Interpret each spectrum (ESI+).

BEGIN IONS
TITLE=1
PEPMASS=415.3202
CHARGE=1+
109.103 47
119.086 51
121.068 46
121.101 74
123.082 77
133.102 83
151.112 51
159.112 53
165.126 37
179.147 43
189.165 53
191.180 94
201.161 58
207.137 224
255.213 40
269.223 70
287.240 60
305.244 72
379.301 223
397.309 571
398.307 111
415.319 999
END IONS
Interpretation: Ion formula C27H43O3+; adduct and structure open. Confidence 0.97. RT 4.4 min.

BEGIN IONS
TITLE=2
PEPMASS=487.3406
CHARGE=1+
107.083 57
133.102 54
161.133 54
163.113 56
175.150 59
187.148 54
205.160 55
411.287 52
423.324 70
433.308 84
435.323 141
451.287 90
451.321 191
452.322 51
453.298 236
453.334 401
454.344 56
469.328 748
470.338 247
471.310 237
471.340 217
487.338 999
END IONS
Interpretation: Assigned ions: 471.310 C29H43O5+, 469.328 C30H45O4+, 453.298 C29H41O4+. Ion formula C30H47O5+; adduct and structure open. Confidence 0.91. RT 4.5 min.

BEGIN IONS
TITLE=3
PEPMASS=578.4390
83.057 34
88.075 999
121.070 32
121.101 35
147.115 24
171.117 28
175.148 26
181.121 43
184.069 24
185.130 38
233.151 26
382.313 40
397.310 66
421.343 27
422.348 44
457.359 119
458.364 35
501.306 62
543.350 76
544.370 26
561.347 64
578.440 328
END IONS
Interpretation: Unknown. RT 4.5 min.

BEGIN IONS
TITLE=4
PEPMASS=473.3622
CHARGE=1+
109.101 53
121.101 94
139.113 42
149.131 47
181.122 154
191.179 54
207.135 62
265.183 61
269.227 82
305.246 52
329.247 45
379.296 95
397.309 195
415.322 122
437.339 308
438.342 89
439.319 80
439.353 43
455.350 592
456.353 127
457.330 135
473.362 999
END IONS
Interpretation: Ion formula C30H49O4+; adduct and structure open. Confidence 1.00. RT 4.5 min.

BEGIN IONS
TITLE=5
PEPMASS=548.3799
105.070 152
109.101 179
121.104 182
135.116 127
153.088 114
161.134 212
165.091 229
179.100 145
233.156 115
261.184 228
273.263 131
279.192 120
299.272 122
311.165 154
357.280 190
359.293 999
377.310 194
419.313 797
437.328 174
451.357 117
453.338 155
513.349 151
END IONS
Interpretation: No annotation. RT 4.6 min.

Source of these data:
Source: Euphorbia fiherenensis
Mass spectrometer: Maxis II q-TOF
Preparation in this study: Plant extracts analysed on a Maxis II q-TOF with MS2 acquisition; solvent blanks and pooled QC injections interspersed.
Study: Various plant parts
MassIVE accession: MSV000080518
